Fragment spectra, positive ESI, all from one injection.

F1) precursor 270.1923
[86.098,4%]
[98.061,18%] C5H8NO+ (loss of C7H16N4O)
[110.060,4%]
[113.108,7%] C6H13N2+ (loss of C6H11N3O2)
[138.128,7%] C9H16N+ (loss of C3H8N4O2)
[141.104,15%]
[166.124,11%]
[177.008,3%]
[183.149,87%] C10H19N2O+ (loss of C2H5N3O)
[184.152,8%]
[210.165,4%]
[211.143,100%] C11H19N2O2+ (loss of CH5N3)
[212.149,15%]
[225.170,4%] C11H21N4O+ (loss of CH3NO)
[230.139,4%]
[253.142,3%]
[253.165,8%] C12H21N4O2+ (loss of NH3)
[270.193,23%] C12H24N5O2+ precursor
Call: Likely formula C12H23N5O2 ([M+H]+, ion C12H24N5O2+). Likely class: Carboxylic acids and derivatives. Confidence 0.96. tR 0.9 min.
Possible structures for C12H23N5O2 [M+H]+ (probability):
- cyclo(L-Leu-Arg), CC(C)CC1NC(=O)C(CCCNC(=N)N)NC1=O, p=44%
- CCC(C)C1NC(=O)C(CCCNC(=N)N)NC1=O (in silico), p=7%
- other, p=49%

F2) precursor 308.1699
[85.030,7%]
[97.030,11%]
[114.091,15%] C6H12NO+ (loss of C7H14O6)
[127.039,11%] C6H7O3+ (loss of C7H19NO4)
[130.123,11%] C7H16NO+ (loss of C6H10O6)
[143.056,8%]
[146.119,21%]
[150.092,10%] C9H12NO+ (loss of C4H14O6)
[154.086,26%] C8H12NO2+ (loss of C5H14O5)
[156.102,8%] C8H14NO2+ (loss of C5H12O5)
[161.068,24%]
[180.100,8%]
[198.113,45%] C10H16NO3+ (loss of C3H10O4)
[216.123,100%] C10H18NO4+ (loss of C3H8O3)
[217.124,10%]
[224.128,16%] C12H18NO3+ (loss of CH8O4)
[272.149,94%] C13H22NO5+ (loss of 2 H2O)
[290.161,40%] C13H24NO6+ (loss of H2O)
Call: Likely formula C13H25NO7 ([M+H]+, ion C13H26NO7+). Confidence 0.98. tR 1.0 min.

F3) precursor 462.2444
[164.107,11%] C10H14NO+
[187.109,19%]
[194.117,12%] C11H16NO2+
[196.132,11%] C11H18NO2+
[198.112,11%] C10H16NO3+
[212.128,17%] C11H18NO3+
[230.139,100%] C11H20NO4+
[231.143,11%]
[248.150,12%] C11H22NO5+
[261.159,8%]
[263.175,23%] C15H23N2O2+ (loss of C5H13NO7)
[309.182,10%] C16H25N2O4+ (loss of C4H11NO5)
[311.198,11%] C16H27N2O4+ (loss of C4H9NO5)
[378.203,25%] C19H28N3O5+ (loss of CH8O4)
[379.207,7%]
[380.218,10%] C19H30N3O5+ (loss of CH6O4)
[426.222,20%] C20H32N3O7+ (loss of 2 H2O)
[427.223,7%]
Call: Likely formula C20H35N3O9 ([M+H]+, ion C20H36N3O9+). Likely class: Carboxylic acids and derivatives. Confidence 0.92. tR 1.0 min.
Possible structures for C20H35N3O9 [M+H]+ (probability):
- CCC(C)C(NCC(=O)C(O)C(O)C(O)CO)C(=O)N1CCCC1C(=O)NC(C)C(=O)O (in silico), p=9%
- CC(C)CC(NCC(=O)C(O)C(O)C(O)CO)C(=O)N1CCCC1C(=O)NC(C)C(=O)O (in silico), p=9%
- other, p=82%

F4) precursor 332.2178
[70.068,5%]
[86.097,100%] C5H12N+
[87.101,4%]
[130.085,6%] C6H12NO2+
[136.075,5%] C8H10NO+ (loss of C7H20N2O4)
[144.080,5%] C10H10N+ (loss of C5H20N2O5)
[149.060,7%] C9H9O2+ (loss of C6H21N3O3)
[194.122,4%]
[199.181,28%] C11H23N2O+ (loss of C4H7NO4)
[200.176,4%]
[201.122,7%]
[217.120,13%] C12H15N3O+•
[219.135,12%] C12H17N3O+•
[227.177,4%]
[272.145,4%]
Call: Likely formula C15H29N3O5 ([M+H]+, ion C15H30N3O5+). Confidence 0.96. tR 1.1 min.

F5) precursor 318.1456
[115.050,5%] C4H7N2O2+
[120.083,6%]
[130.061,4%] C4H8N3O2+ (loss of C12H12O2)
[143.048,9%]
[143.075,16%]
[144.081,14%] C10H10N+ (loss of C6H10N2O4)
[156.080,11%] C11H10N+ (loss of C5H10N2O4)
[158.051,4%]
[158.096,100%] C11H12N+ (loss of C5H8N2O4)
[159.099,14%]
[168.081,22%] C12H10N+ (loss of C4H10N2O4)
[169.083,5%]
[170.065,4%]
[170.097,11%] C12H12N+ (loss of C4H8N2O4)
[185.105,14%]
[196.073,4%]
[275.101,5%]
Call: Likely formula C16H19N3O4 ([M+H]+, ion C16H20N3O4+). Confidence 0.95. tR 1.2 min.
Possible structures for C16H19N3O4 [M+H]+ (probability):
- CC1NC(C(=O)NC(CO)C(=O)O)Cc2c1[nH]c1ccccc21 (in silico), p=19%
- other, p=81%

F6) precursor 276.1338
[84.045,11%]
[103.055,3%]
[120.080,100%] C8H10N+ (loss of C6H8N2O3)
[121.065,14%] C8H9O+ (loss of C6H9N3O2)
[186.089,11%]
[187.093,3%]
[203.114,3%]
[231.114,16%]
[259.107,6%] C14H15N2O3+ (loss of NH3)
Call: Composition C14H18N3O3+; not identified further. Likely class: Carboxylic acids and derivatives. Confidence 1.00. tR 1.2 min.
Possible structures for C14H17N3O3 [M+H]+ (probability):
- Cyclo(S-Phe-S-Gln), NC(=O)CCC1NC(=O)C(Cc2ccccc2)NC1=O, p=30%
- other, p=70%

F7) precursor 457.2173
[136.078,12%]
[138.054,13%]
[156.065,11%] C7H10NO3+
[164.106,47%] C10H14NO+
[179.082,12%] C9H11N2O2+
[194.117,10%] C11H16NO2+
[196.132,19%]
[212.128,32%] C11H18NO3+
[230.139,88%] C11H20NO4+
[231.139,17%]
[260.093,12%]
[295.167,10%] C15H23N2O4+ (loss of C6H10O5)
[373.175,100%] C20H25N2O5+ (loss of CH8O4)
[374.181,18%]
[375.197,10%]
[403.187,19%] C21H27N2O6+ (loss of 3 H2O)
[421.198,40%] C21H29N2O7+ (loss of 2 H2O)
[439.209,9%] C21H31N2O8+ (loss of H2O)
Call: Likely formula C21H32N2O9 ([M+H]+, ion C21H33N2O9+). Likely class: Carboxylic acids and derivatives. Confidence 0.95. tR 1.3 min.

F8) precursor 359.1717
[130.050,37%] C5H8NO3+
[139.048,12%]
[143.072,8%]
[144.081,8%] C10H10N+
[156.080,9%] C11H10N+
[157.061,14%] C6H9N2O3+
[158.096,100%] C11H12N+
[159.099,17%]
[167.045,12%] C7H7N2O3+ (loss of C11H16N2O)
[168.080,28%] C12H10N+ (loss of C6H13N3O4)
[170.059,15%] C11H8NO+ (loss of C7H15N3O3)
[184.072,7%] C7H10N3O3+ (loss of C11H13NO)
[185.054,56%] C7H9N2O4+ (loss of C11H14N2)
[185.107,20%] C12H13N2+ (loss of C6H10N2O4)
[186.110,6%]
[196.077,13%]
[200.128,7%] C10H18NO3+ (loss of C8H5N3O)
[202.081,9%] C7H12N3O4+ (loss of C11H11N)
Call: Likely formula C18H22N4O4 ([M+H]+, ion C18H23N4O4+). Likely class: Carboxylic acids and derivatives. Confidence 0.98. tR 1.3 min.
Possible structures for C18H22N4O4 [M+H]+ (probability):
- CC1NC(C(=O)NC(CCC(N)=O)C(=O)O)Cc2c1[nH]c1ccccc21 (in silico), p=18%
- other, p=82%

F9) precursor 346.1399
[130.067,6%]
[132.079,3%]
[143.045,16%] C5H7N2O3+
[143.073,8%]
[144.081,13%] C10H10N+
[155.065,3%]
[156.080,3%]
[158.096,100%] C11H12N+ (loss of C6H8N2O5)
[159.099,16%]
[168.080,18%] C12H10N+ (loss of C5H10N2O5)
[169.080,5%]
[170.058,6%]
[170.100,3%]
[171.036,3%]
[184.073,3%]
[185.107,14%] C12H13N2+ (loss of C5H7NO5)
[196.073,5%]
[303.098,4%] C15H15N2O5+ (loss of C2H5N)
Call: Likely formula C17H19N3O5 ([M+H]+, ion C17H20N3O5+). Likely class: Carboxylic acids and derivatives. Confidence 0.99. tR 1.4 min.
Possible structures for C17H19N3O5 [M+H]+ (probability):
- CC1NC(C(=O)NC(CC(=O)O)C(=O)O)Cc2c1[nH]c1ccccc21 (in silico), p=22%
- other, p=78%

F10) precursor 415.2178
[70.067,19%]
[86.095,5%] C5H12N+
[157.133,17%] C8H17N2O+
[158.133,5%]
[183.151,4%]
[205.039,4%]
[213.086,6%] C9H13N2O4+
[231.097,100%] C9H15N2O5+ (loss of C9H16N2O2)
[232.101,12%]
Call: Likely formula C18H30N4O7 ([M+H]+, ion C18H31N4O7+). Likely class: Polypeptides. Confidence 0.99. tR 1.4 min.

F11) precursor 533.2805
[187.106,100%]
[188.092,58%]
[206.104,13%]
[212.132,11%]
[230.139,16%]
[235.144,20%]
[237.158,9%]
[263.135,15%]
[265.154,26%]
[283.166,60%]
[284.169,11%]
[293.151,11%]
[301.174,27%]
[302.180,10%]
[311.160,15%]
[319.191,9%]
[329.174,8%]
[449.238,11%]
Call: Unknown. tR 1.6 min.

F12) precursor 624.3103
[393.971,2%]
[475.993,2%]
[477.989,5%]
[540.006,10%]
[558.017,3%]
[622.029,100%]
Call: Unassigned. tR 1.8 min.

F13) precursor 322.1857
[86.097,18%] C5H12N+
[112.040,12%]
[116.071,10%] C5H10NO2+
[127.039,10%] C6H7O3+ (loss of C8H21NO4)
[128.106,17%] C7H14NO+ (loss of C7H14O6)
[138.057,11%]
[144.138,9%] C8H18NO+ (loss of C6H10O6)
[160.132,21%] C8H18NO2+ (loss of C6H10O5)
[161.069,14%]
[164.107,12%] C10H14NO+ (loss of C4H14O6)
[168.103,12%] C9H14NO2+ (loss of C5H14O5)
[212.128,55%] C11H18NO3+ (loss of C3H10O4)
[230.138,100%] C11H20NO4+ (loss of C3H8O3)
[231.139,16%]
[238.141,12%]
[286.165,76%] C14H24NO5+ (loss of 2 H2O)
[287.169,19%]
[304.174,30%] C14H26NO6+ (loss of H2O)
Call: Likely formula C14H27NO7 ([M+H]+, ion C14H28NO7+). Likely class: Carboxylic acids and derivatives. Confidence 0.97. tR 2.5 min.
Possible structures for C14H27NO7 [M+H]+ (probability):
- CCOC(=O)C(CC(C)C)NCC(=O)C(O)C(O)C(O)CO (in silico), p=10%
- other, p=90%

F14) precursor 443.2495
[70.068,11%]
[102.056,4%]
[138.091,5%] C8H12NO+
[156.138,3%]
[183.112,14%] C9H15N2O2+
[184.116,4%]
[201.123,34%] C9H17N2O3+
[202.127,5%]
[215.139,100%] C10H19N2O3+
[216.100,5%]
[216.144,11%]
[229.116,3%]
Call: Likely formula C20H34N4O7 ([M+H]+, ion C20H35N4O7+). Confidence 0.98. tR 2.8 min.
Possible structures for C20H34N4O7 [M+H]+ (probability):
- CC(C)C(NC(=O)C1CCCN1C(=O)C(NC(=O)C(N)CCC(=O)O)C(C)C)C(=O)O (in silico), p=20%
- other, p=80%

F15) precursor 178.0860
[104.049,17%] C7H6N+ (loss of C3H6O2)
[106.068,5%]
[115.054,27%] C9H7+ (loss of CH5NO2)
[116.053,18%]
[117.057,42%] C8H7N+•
[118.062,12%]
[120.082,8%]
[130.064,5%] C9H8N+ (loss of CH4O2)
[132.044,100%] C8H6NO+ (loss of C2H6O)
[132.082,81%] C9H10N+ (loss of CH2O2)
[133.047,7%]
[133.082,10%]
[140.051,22%]
[142.064,35%]
[160.076,55%] C10H10NO+ (loss of H2O)
[161.080,7%]
Call: Likely formula C10H11NO2 ([M+H]+, ion C10H12NO2+). Confidence 0.97. tR 3.0 min.
Possible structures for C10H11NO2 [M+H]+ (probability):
- 3-hydroxy-1,3,4,5-tetrahydro-1-benzazepin-2-one, O=C1Nc2ccccc2CCC1O, p=15%
- 3-(2-hydroxyethyl)-1,3-dihydroindol-2-one, O=C1Nc2ccccc2C1CCO, p=4%
- other, p=81%

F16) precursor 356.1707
[120.081,53%] C8H10N+
[130.065,15%] C9H8N+
[132.081,21%] C9H10N+
[135.080,17%] C9H11O+
[144.081,17%] C10H10N+
[161.069,16%]
[162.090,11%]
[178.121,11%]
[183.091,12%]
[194.117,27%] C11H16NO2+ (loss of C6H10O5)
[198.093,11%]
[202.087,16%]
[246.113,28%] C14H16NO3+ (loss of C3H10O4)
[264.123,63%] C14H18NO4+ (loss of C3H8O3)
[272.128,24%] C16H18NO3+ (loss of CH8O4)
[320.149,100%] C17H22NO5+ (loss of 2 H2O)
[321.152,23%]
[338.160,25%] C17H24NO6+ (loss of H2O)
Call: Likely formula C17H25NO7 ([M+H]+, ion C17H26NO7+). Likely class: Carboxylic acids and derivatives. Confidence 0.97. tR 3.3 min.

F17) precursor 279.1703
[84.045,12%] C4H6NO+ (loss of C11H17NO2)
[86.098,17%]
[103.053,5%] C8H7+ (loss of C7H16N2O3)
[120.081,100%] C8H10N+ (loss of C7H13NO3)
[121.084,13%]
[131.049,4%]
[166.087,15%] C9H12NO2+ (loss of C6H11NO)
[167.089,2%]
[186.091,4%] C12H12NO+ (loss of C3H11NO2)
Call: Composition C15H23N2O3+; not identified further. Likely class: Carboxylic acids and derivatives. Confidence 1.00. tR 3.3 min.

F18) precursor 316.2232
[86.097,100%] C5H12N+
[87.100,8%]
[99.090,7%]
[114.092,6%] C6H12NO+
[120.084,6%]
[127.089,17%]
[144.081,73%] C10H10N+ (loss of C5H20N2O4)
[145.083,13%]
[149.059,17%] C9H9O2+ (loss of C6H21N3O2)
[156.082,14%]
[157.133,98%] C8H17N2O+ (loss of C7H13NO3)
[158.138,12%]
[171.088,12%]
[182.063,11%]
[185.133,6%] C14H17+ (loss of CH13N3O4)
[188.068,15%]
[272.089,8%]
Call: Likely formula C15H29N3O4 ([M+H]+, ion C15H30N3O4+). Confidence 0.91. tR 3.4 min.

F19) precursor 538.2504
[86.097,70%]
[120.082,60%] C8H10N+
[134.046,17%] C5H4N5+
[143.118,42%] C7H15N2O+
[171.113,11%] C8H15N2O2+
[177.102,19%] C10H13N2O+
[201.122,18%] C9H17N2O3+
[205.096,77%] C11H13N2O2+
[206.099,9%]
[221.076,100%] C7H13N2O6+
[258.143,18%] C11H20N3O4+
[264.120,14%] C9H18N3O6+
[318.178,18%]
[334.158,11%] C8H24N5O9+
[373.175,11%] C20H25N2O5+ (loss of C4H11N3O4)
[387.202,8%]
[405.214,12%]
[538.249,15%] C24H36N5O9+ precursor
Call: Likely formula C24H35N5O9 ([M+H]+, ion C24H36N5O9+). Likely class: Polypeptides. Confidence 0.96. tR 3.5 min.

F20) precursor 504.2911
[86.097,7%] C5H12N+
[120.081,6%] C8H10N+
[164.106,15%] C10H14NO+
[194.119,10%] C11H16NO2+
[212.127,29%] C11H18NO3+
[229.155,16%] C11H21N2O3+
[230.138,100%] C11H20NO4+
[231.140,12%]
[245.113,12%] C10H17N2O5+
[248.150,19%] C11H22NO5+
[277.191,26%] C16H25N2O2+
[305.182,7%]
[309.181,10%] C16H25N2O4+ (loss of C7H17NO5)
[325.213,14%] C17H29N2O4+ (loss of C6H13NO5)
[420.248,19%] C22H34N3O5+ (loss of CH8O4)
[450.260,8%] C23H36N3O6+ (loss of 3 H2O)
[468.272,27%] C23H38N3O7+ (loss of 2 H2O)
[469.276,10%]
Call: Likely formula C23H41N3O9 ([M+H]+, ion C23H42N3O9+). Likely class: Carboxylic acids and derivatives. Confidence 0.94. tR 3.5 min.

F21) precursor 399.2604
[70.066,14%] C4H8N+
[86.097,12%] C5H12N+
[112.083,3%]
[116.072,3%]
[127.088,3%]
[129.103,3%]
[157.135,22%]
[158.093,3%]
[185.105,4%]
[197.092,6%] C9H13N2O3+
[215.140,100%] C10H19N2O3+ (loss of C9H16N2O2)
[216.139,11%] C14H18NO+ (loss of C5H17N3O4)
[225.083,3%]
Call: Likely formula C19H34N4O5 ([M+H]+, ion C19H35N4O5+). Likely class: Polypeptides. Confidence 0.95. tR 3.5 min.
Possible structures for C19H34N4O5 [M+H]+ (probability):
- CCC(C)C(NC(=O)C(C)N)C(=O)N1CCCC1C(=O)NC(C(=O)O)C(C)C (in silico), p=13%
- other, p=87%

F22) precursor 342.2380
[70.068,8%]
[86.084,5%]
[86.099,10%]
[120.077,5%] C3H10N3O2+
[183.148,14%]
[187.145,6%] C9H19N2O2+ (loss of C8H13NO2)
[229.155,100%] C11H21N2O3+ (loss of C6H11NO)
[230.155,15%] C15H20NO+ (loss of C2H12N2O3)
Call: [M+H]+ of C17H31N3O4: diprotin A, CCC(C)C(N)C(=O)N1CCCC1C(=O)NC(C(=O)O)C(C)CC, or an isomer much like it. Confidence 0.96. tR 3.5 min.
Possible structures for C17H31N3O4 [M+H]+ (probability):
- diprotin A, CCC(C)C(N)C(=O)N1CCCC1C(=O)NC(C(=O)O)C(C)CC, p=15%
- Leu-Pro-Ile, CCC(C)C(NC(=O)C1CCCN1C(=O)C(N)CC(C)C)C(=O)O, p=4%
- Ile-Pro-Leu, CCC(C)C(N)C(=O)N1CCCC1C(=O)NC(CC(C)C)C(=O)O, p=4%
- other, p=77%

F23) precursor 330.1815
[86.098,13%]
[87.056,3%]
[99.092,6%] C5H11N2+
[127.086,10%] C6H11N2O+
[128.104,5%]
[130.066,7%]
[132.104,3%]
[143.073,16%] C10H9N+•
[144.081,8%] C10H10N+ (loss of C8H14N2O3)
[156.082,4%]
[158.096,100%] C11H12N+ (loss of C7H12N2O3)
[159.098,9%]
[168.080,16%] C12H10N+ (loss of C6H14N2O3)
[170.060,6%] C11H8NO+ (loss of C7H16N2O2)
[170.095,15%]
[173.128,32%] C8H17N2O2+ (loss of C10H7NO)
[185.110,8%]
[196.076,4%] C13H10NO+ (loss of C5H14N2O2)
Call: Likely formula C18H23N3O3 ([M+H]+, ion C18H24N3O3+). Likely class: Harmala alkaloids. Confidence 0.99. tR 3.5 min.
Possible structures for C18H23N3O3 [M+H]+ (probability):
- CC1NC(C(=O)NC(C(=O)O)C(C)C)Cc2c1[nH]c1ccccc21 (in silico), p=22%
- other, p=78%

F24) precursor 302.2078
[86.097,53%] C5H12N+
[87.101,5%]
[132.102,15%] C6H14NO2+ (loss of C8H14N2O2)
[143.118,100%] C7H15N2O+ (loss of C7H13NO3)
[144.123,7%]
[183.091,3%]
[189.126,3%]
Call: Likely formula C14H27N3O4 ([M+H]+, ion C14H28N3O4+). Confidence 0.98. tR 3.6 min.
Possible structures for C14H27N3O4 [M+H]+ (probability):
- Gly-Ile-Ile, CCC(C)C(NC(=O)C(NC(=O)CN)C(C)CC)C(=O)O, p=17%
- Gly-Leu-Ile, CCC(C)C(NC(=O)C(CC(C)C)NC(=O)CN)C(=O)O, p=5%
- Gly-Ile-Leu, CCC(C)C(NC(=O)CN)C(=O)NC(CC(C)C)C(=O)O, p=4%
- other, p=74%

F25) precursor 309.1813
[119.050,8%] C8H7O+ (loss of C8H18N2O3)
[136.076,100%] C8H10NO+ (loss of C8H15NO3)
[137.059,6%] C8H9O2+ (loss of C8H16N2O2)
[147.043,5%] C9H7O2+ (loss of C7H18N2O2)
[151.077,26%]
[193.086,31%] C11H13O3+ (loss of C5H12N2O)
[210.114,11%] C14H14N2+•
Call: Likely formula C16H24N2O4 ([M+H]+, ion C16H25N2O4+). Likely class: Carboxylic acids and derivatives. Confidence 0.98. tR 3.6 min.
Possible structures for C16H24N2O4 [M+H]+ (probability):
- CCOC(=O)C(Cc1ccc(O)cc1)NC(=O)C(N)C(C)C (in silico), p=20%
- other, p=80%

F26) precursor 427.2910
[70.067,6%]
[116.073,2%]
[120.083,4%]
[144.101,2%]
[158.096,2%]
[169.134,5%] C9H17N2O+
[183.114,15%] C9H15N2O2+
[183.150,5%] C10H19N2O+
[184.118,2%]
[185.106,2%]
[188.092,5%] C8H14NO4+
[191.117,2%]
[211.145,4%]
[215.139,100%] C10H19N2O3+
[216.140,15%]
[269.131,3%]
[343.165,4%]
[391.185,3%]
Call: Likely formula C21H38N4O5 ([M+H]+, ion C21H39N4O5+). Likely class: Polypeptides. Confidence 0.94. tR 3.6 min.
Possible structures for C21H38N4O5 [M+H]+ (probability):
- CC(C)CC(NC(=O)C(N)C(C)C)C(=O)N1CCCC1C(=O)NC(C(=O)O)C(C)C, p=20%
- CCC(C)C(NC(=O)C(N)C(C)C)C(=O)N1CCCC1C(=O)NC(C(=O)O)C(C)C (in silico), p=8%
- other, p=72%

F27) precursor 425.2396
[70.067,12%]
[84.044,2%]
[155.116,2%]
[169.134,6%] C9H17N2O+
[183.113,26%] C9H15N2O2+
[183.151,2%]
[184.115,3%]
[188.090,3%]
[194.118,2%]
[215.139,100%] C10H19N2O3+
[216.143,11%]
[343.162,4%]
Call: Likely formula C20H32N4O6 ([M+H]+, ion C20H33N4O6+). Likely class: Polypeptides. Confidence 0.96. tR 3.6 min.
Possible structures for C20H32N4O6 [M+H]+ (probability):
- CC(C)C(NC(=O)C1CCCN1C(=O)C(NC(=O)C1CCC(=O)N1)C(C)C)C(=O)O (in silico), p=16%
- other, p=84%

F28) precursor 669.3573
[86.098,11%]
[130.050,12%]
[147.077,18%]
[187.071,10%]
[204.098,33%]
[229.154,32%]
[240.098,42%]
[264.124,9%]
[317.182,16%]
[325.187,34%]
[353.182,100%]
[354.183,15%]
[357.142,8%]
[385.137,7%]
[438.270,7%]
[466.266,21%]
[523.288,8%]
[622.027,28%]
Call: Not annotated. tR 3.7 min.

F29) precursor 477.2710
[70.067,6%]
[120.081,24%] C8H10N+
[176.107,19%] C11H14NO+
[181.097,3%]
[183.148,3%]
[186.092,3%]
[199.105,2%]
[221.128,13%] C12H17N2O2+
[229.154,100%] C11H21N2O3+
[230.157,13%]
[249.124,4%]
[330.202,2%]
Call: Composition C24H37N4O6+; not identified further. Confidence 1.00. tR 3.7 min.

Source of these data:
Source given for the study: food metagenome
MS platform: maXis
Material: food and beverage
Extract: ethanol
Method: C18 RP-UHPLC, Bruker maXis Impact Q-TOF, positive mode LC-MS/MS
Dataset: Global Foodomics dataset 3500
